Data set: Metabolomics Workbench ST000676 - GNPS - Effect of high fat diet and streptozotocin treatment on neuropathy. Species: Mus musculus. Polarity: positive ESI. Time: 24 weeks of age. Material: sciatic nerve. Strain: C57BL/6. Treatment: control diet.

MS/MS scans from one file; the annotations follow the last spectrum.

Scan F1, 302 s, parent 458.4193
98.0970 (1, C6H12N+), 156.1375 (3, C9H18NO+), 174.1486 (10, C9H20NO2+), 325.3093 (13, C21H41O2+), 440.4095 (1, C27H54NO3+), 441.3115 (1), 458.4212 (100, C27H56NO4+ (precursor))
Scan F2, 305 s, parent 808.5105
184.0740 (2), 262.2519 (6, C18H32N+), 263.2560 (4), 337.2737 (4, C21H37O3+), 339.2859 (2), 361.2720 (1), 455.3052 (3), 528.5089 (3), 530.5141 (3), 546.5027 (2), 546.5270 (6), 547.5164 (3), 547.5358 (2), 547.5592 (1), 548.5294 (9), 564.5372 (3), 566.5511 (2), 623.5042 (100), 623.5618 (1), 667.5244 (1), 708.5804 (24), 709.5706 (5), 710.5825 (48), 726.5787 (5), 728.5967 (16), 748.3684 (1), 790.5444 (4), 805.9425 (2)
Scan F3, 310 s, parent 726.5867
184.0737 (8), 250.2483 (3), 262.2523 (22, C18H32N+), 304.2606 (1), 311.2534 (3), 335.1248 (3), 337.2651 (2), 339.2903 (8, C21H39O3+), 388.2621 (2), 414.2619 (4), 516.5127 (3), 528.5149 (7, C36H66NO+), 530.5279 (5, C36H68NO+), 546.5246 (36, C36H68NO2+), 564.5183 (2), 564.5430 (2), 575.3602 (3), 585.5284 (3), 597.4855 (44, C39H65O4+), 628.5383 (2), 644.2943 (6), 667.4896 (6), 685.2187 (4), 685.2375 (3), 708.5750 (100, C42H78NO7+), 709.4201 (3), 709.4772 (9), 709.5428 (2)
Scan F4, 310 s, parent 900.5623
313.2721 (1), 601.5186 (5, C39H69O4+), 603.5289 (3), 623.5032 (100), 883.5309 (23, C47H80O13P+), 900.5620 (35, C47H83NO13P+ (precursor))
Scan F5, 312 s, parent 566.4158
351.3604 (2), 394.4095 (3), 415.3448 (3), 425.4005 (91, C27H53O3+), 493.2780 (2), 505.3703 (3), 513.4434 (1), 521.4666 (1), 530.5040 (2), 531.4799 (1), 548.3907 (3), 548.4163 (6), 548.4985 (3), 549.3076 (3), 549.3497 (2), 549.3761 (2), 549.4180 (9), 566.4178 (100, C29H61NO7P+ (precursor))
Scan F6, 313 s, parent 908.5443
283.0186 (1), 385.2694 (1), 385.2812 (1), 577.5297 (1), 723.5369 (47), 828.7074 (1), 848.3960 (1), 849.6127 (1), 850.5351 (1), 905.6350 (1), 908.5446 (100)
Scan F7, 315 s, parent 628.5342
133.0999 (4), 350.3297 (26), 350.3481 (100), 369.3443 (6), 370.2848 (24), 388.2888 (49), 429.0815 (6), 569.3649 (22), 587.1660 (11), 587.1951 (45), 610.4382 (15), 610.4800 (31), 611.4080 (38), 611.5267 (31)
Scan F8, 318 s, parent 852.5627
184.0722 (2), 575.5027 (100, C37H67O4+), 579.5273 (2), 792.4658 (1), 794.5583 (2), 835.5391 (21), 852.5548 (43, C43H83NO13P+ (precursor))
Scan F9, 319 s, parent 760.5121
184.0724 (15, C5H15NO4P+), 575.5031 (100, C37H67O4+), 619.4695 (3), 702.5621 (4)
Scan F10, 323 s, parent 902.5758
339.2900 (5, C21H39O3+), 601.5159 (1), 603.5308 (10, C39H71O4+), 605.5435 (1), 625.5196 (100, C41H69O4+), 844.6943 (1), 885.5419 (26, C47H82O13P+), 902.5773 (36, C47H85NO13P+ (precursor))
Scan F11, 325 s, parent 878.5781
577.5127 (2), 578.5170 (1), 579.5302 (1), 601.5174 (100, C39H69O4+), 605.5353 (2), 791.4568 (4), 861.5494 (17, C45H82O13P+), 878.5723 (29, C45H85NO13P+ (precursor))
Scan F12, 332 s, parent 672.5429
228.2293 (1), 252.2695 (3), 264.2685 (30, C18H34N+), 282.2744 (3), 365.3018 (1), 462.4756 (2), 474.4643 (9, C32H60NO+), 476.4864 (3), 492.4753 (36, C32H62NO2+), 510.4634 (1), 510.4938 (5), 654.5289 (100, C38H72NO7+), 655.4523 (4), 655.4843 (2), 672.5363 (64, C38H74NO8+ (precursor))

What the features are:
F1 (458.4193): C27H56NO4+; most likely C27H55NO4 as [M+H]+. No structure assigned. Class: Fatty Acyls.
Candidates for C27H55NO4 [M+H]+, with the chance of each: CCCCCCCCCCCCCCCCCC(=O)OC(C)CN(CC(C)O)CC(C)O (in silico): 0.10 | other: 0.90
F2 (808.5105): [M+H]+ of PS 38:6, C44H74NO10P (rule-based lipid annotation).
F3 (726.5867): The ion is C42H80NO8+.
F4 (900.5623): PI 38:6, C47H79O13P, [M+NH4]+; phosphatidylinositol by its class-specific fragments.
F5 (566.4158): Lipid: LPE 24:0 (C29H60NO7P, [M+H]+).
F6 (908.5443): PS 46:12, C52H78NO10P, [M+H]+; phosphatidylserine by its class-specific fragments.
F7 (628.5342): Unassigned.
F8 (852.5627): Level 3: PI 34:2 | C43H79O13P | [M+NH4]+.
F9 (760.5121): Lipid PS 34:2 (C40H74NO10P, [M+H]+); chains and positions are not fixed.
F10 (902.5758): PI 38:5, C47H81O13P, [M+NH4]+; phosphatidylinositol by its class-specific fragments.
F11 (878.5781): Level 3: PI 36:3 | C45H81O13P | [M+NH4]+.
F12 (672.5429): hexosylceramide; HexCer 18:1;O2/14:0; C38H73NO8; [M+H]+.
